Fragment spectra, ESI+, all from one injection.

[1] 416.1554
# over 70%
381.119 [C18H21O9+ loss of H2O + NH3], 363.107 [C18H19O8+ loss of 2 H2O + NH3]
# 30 to 70%
399.128 [C18H23O10+ loss of NH3], 363.145, 353.124 [C17H21O8+ loss of CH5NO2], 345.097 [C18H17O7+ loss of H9NO3], 335.113 [C17H19O7+ loss of CH7NO3], 317.139, 317.102 [C17H17O6+ loss of CH9NO4], 289.108 [C16H17O5+ loss of C2H9NO5], 216.123 [C10H18NO4+], 184.074 [C9H12O4+•], 104.107
# 10 to 30%
381.156, 345.134, 321.098 [C16H17O7+ loss of C2H9NO3], 307.118 [C16H19O6+ loss of C2H7NO4], 299.092 [C17H15O5+ loss of CH11NO5], 275.092 [C15H15O5+ loss of C3H11NO5], 271.097 [C16H15O4+ loss of C2H11NO6], 243.102 [C15H15O3+ loss of C3H11NO7], 202.108 [C9H16NO4+]
ID: Formula only (level 4): ion C18H26NO10+; adduct uncertain. RT = 174 s

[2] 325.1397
# over 70%
325.141 [C15H21N2O6+ (precursor)], 136.076 [C8H10NO+ loss of C7H11NO5]
# 30 to 70%
308.114, 307.129 [C15H19N2O5+ loss of H2O], 278.139, 153.102 [C8H13N2O+ loss of C7H8O5]
# 10 to 30%
307.166, 293.114 [C14H17N2O5+ loss of CH4O], 290.103 [C15H16NO5+ loss of H2O + NH3], 289.117, 280.118 [C14H18NO5+ loss of CH3NO], 279.135 [C14H19N2O4+ loss of CH2O2], 265.118 [C13H17N2O4+ loss of C2H4O2], 262.108 [C14H16NO4+ loss of CH5NO2], 261.123 [C14H17N2O3+ loss of CH2O2 + H2O], 250.144 [C14H20NO3+ loss of CHNO3], 218.118 [C13H16NO2+ loss of C2H5NO4], 173.096 [C12H13O+ loss of C3H8N2O5], 155.071 [C8H11O3+ loss of C7H10N2O3], 124.076 [C7H10NO+], 108.081 [C7H10N+]
# up to 10%
190.122 [C12H16NO+ loss of C3H5NO5]
ID: Composition C15H21N2O6+; not identified further. RT = 176 s

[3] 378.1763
# over 70%
167.071 [C9H11O3+]
# 30 to 70%
185.081 [C9H13O4+ loss of C7H15NO5]
# 10 to 30%
329.123 [C15H21O8+ loss of CH7NO], 125.060 [C7H9O2+], 123.044 [C7H7O2+]
# up to 10%
361.142, 360.149, 343.100, 325.092, 311.111, 297.097 [C14H17O7+ loss of C2H11NO2], 280.191, 279.087 [C14H15O6+ loss of C2H13NO3], 269.102 [C13H17O6+ loss of C3H11NO3], 251.092 [C13H15O5+ loss of C3H13NO4], 149.060 [C9H9O2+], 139.076 [C8H11O2+], 127.039 [C6H7O3+], 121.065 [C8H9O+], 107.049 [C7H7O+], 97.029 [C5H5O2+], 83.049 [C5H7O+]
ID: C16H28NO9+; most likely C16H24O9 as [M+NH4]+. No structure assigned. RT = 176 s

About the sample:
Source given for the study: Ocean Environmental Samples
Mass spectrometer: Q Exactive
Setting: ocean, CCE P2107 cruise
Method: Q Exactive
Data set: 220420 CCEP2107JA EnvMetabOrbi
Keywords: Ocean
